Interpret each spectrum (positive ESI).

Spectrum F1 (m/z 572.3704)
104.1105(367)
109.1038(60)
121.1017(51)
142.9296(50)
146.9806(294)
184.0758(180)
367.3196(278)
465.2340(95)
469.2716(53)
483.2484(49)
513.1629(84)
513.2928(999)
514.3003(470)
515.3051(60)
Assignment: C28H56NNaO7P+; most likely C28H56NO7P as [M+Na]+. No structure assigned. (p = 0.94). RT 6.5 min.
Peaks:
513.2928: C25H47NaO7P+
184.0758: C12H10NO+
146.9806: C2H5NaO4P+
121.1017: C9H13+

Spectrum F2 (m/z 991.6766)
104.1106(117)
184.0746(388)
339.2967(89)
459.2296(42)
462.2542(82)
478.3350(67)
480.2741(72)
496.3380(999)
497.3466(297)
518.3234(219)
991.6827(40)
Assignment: Composition C48H101N2O14P2+; not identified further. Likely class: Glycerophospholipids. (p = 0.98). RT 5.9 min.

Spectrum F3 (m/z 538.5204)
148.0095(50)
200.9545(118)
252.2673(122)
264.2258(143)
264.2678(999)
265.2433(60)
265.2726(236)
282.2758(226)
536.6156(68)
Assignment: Lipid: Cer 18:1;O2/16:0 (C34H67NO3, [M+H]+). RT 9.4 min.
Peaks:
264.2678: C18H34N+
252.2673: C17H34N+

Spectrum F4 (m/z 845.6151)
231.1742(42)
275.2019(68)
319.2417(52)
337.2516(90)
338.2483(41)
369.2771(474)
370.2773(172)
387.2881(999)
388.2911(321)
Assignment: Composition C50H85O10+; not identified further. Likely class: Steroids and steroid derivatives. (p = 0.99). RT 5.6 min.
Peaks:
387.2881: C25H39O3+
369.2771: C25H37O2+
337.2516: C24H33O+
319.2417: C24H31+
275.2019: C18H27O2+
231.1742: C16H23O+
Ranked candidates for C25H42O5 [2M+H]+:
Cholic Acid, Methyl Ester, COC(=O)CCC(C)C1CCC2C3C(O)CC4CC(O)CCC4(C)C3CC(O)C12C: 30%
COC(=O)CCC(C)C1CC(O)C2C3C(O)CC4CC(O)CCC4(C)C3CCC12C: 4%
COC(=O)CCC(C)C1CCC2C3CCC4(O)CC(O)CCC4(C)C3CC(O)C12C: 3%
not listed: 63%

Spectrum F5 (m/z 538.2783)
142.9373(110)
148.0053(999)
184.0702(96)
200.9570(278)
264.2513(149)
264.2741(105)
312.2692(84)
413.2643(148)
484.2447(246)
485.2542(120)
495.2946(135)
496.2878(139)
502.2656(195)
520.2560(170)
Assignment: Composition C26H45NNaO7S+; not identified further. (p = 0.92). RT 8.3 min.
Peaks:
413.2643: C24H38NaO4+

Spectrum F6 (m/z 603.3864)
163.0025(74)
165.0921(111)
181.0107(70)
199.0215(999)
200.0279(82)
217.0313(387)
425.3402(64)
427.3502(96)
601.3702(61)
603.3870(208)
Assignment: C33H56NaO8+; most likely C33H56O8 as [M+Na]+. No structure assigned. (p = 0.95). RT 6.2 min.
Peaks:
603.3870: precursor
217.0313: C6H10NaO7+
199.0215: C6H8NaO6+
181.0107: C6H6NaO5+
165.0921: C10H13O2+

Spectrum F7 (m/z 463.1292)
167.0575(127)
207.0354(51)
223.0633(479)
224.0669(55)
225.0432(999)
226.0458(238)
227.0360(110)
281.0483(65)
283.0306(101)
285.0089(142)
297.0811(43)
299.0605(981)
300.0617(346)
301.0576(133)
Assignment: Composition C23H22F3N2O3S+; not identified further. (p = 0.92). RT 7.1 min.
Peaks:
301.0576: C16H8F3N2O+
227.0360: C8H10F3O2S+

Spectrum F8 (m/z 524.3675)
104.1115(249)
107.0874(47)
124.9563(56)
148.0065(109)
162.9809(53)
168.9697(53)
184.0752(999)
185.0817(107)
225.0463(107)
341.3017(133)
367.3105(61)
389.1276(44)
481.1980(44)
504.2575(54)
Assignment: Composition C26H55NO7P+; not identified further. (p = 0.92). RT 7.5 min.
Peaks:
185.0817: C9H13O4+
184.0752: C12H10NO+

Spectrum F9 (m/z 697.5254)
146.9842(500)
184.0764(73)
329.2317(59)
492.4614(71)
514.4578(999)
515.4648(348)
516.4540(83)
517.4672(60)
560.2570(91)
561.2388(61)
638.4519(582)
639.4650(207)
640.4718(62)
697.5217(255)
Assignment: C37H75N2NaO6P+; most likely C37H75N2O6P as [M+Na]+. No structure assigned. (p = 0.95). RT 8.0 min.
Peaks:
697.5217: precursor
640.4718: C34H68NNaO6P+
638.4519: C34H66NNaO6P+
184.0764: C12H10NO+
146.9842: C4H4O4P+

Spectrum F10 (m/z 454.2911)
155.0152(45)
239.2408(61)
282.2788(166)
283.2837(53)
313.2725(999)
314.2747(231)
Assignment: LPE 16:0, C21H44NO7P, [M+H]+; lysophosphatidylethanolamine by its class-specific fragments. RT 5.8 min.
Peaks:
313.2725: C19H37O3+
282.2788: C18H36NO+

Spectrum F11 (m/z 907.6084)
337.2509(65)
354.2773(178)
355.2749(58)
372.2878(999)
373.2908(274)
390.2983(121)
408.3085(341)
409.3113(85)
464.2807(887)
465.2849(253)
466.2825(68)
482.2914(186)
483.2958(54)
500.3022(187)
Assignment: Unknown. RT 4.6 min.

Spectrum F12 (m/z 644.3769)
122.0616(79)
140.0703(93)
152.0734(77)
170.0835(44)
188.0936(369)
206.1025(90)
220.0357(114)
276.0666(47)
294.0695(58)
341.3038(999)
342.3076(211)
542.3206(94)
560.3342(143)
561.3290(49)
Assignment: C29H59NO12P+; most likely C29H58NO12P as [M+H]+. No structure assigned. Likely class: Glycerophospholipids. (p = 0.94). RT 6.2 min.
Peaks:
560.3342: C28H51NO8P+
341.3038: C21H41O3+
220.0357: C7H11NO5P+
206.1025: C8H16NO5+
140.0703: C7H10NO2+
Ranked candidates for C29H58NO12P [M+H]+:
CCCCCCCCCCCCCCCCCC(=O)OCC(O)COP(=O)(O)OCCNCC1(O)OCC(O)C(O)C1O: 32%
CCCCCCCCCCCCCCCCCC(=O)OC(CO)COP(=O)(O)OCCNCC1(O)OCC(O)C(O)C1O: 17%
not listed: 51%

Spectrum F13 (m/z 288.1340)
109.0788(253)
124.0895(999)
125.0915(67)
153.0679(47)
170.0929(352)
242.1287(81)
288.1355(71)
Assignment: Composition C15H18N3O3+; not identified further. (p = 0.99). RT 1.0 min.
Peaks:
288.1355: precursor
242.1287: C14H16N3O+
170.0929: C7H12N3O2+

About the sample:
Source given for the study: animalia
Mass spectrometer: maXis
Preparation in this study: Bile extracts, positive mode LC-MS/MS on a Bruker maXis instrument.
Method: positive mode LC-MS/MS, maXis
Material: bile
Dataset: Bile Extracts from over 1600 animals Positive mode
Keywords: Bile Acids, Animals, Bile Salts
Accession: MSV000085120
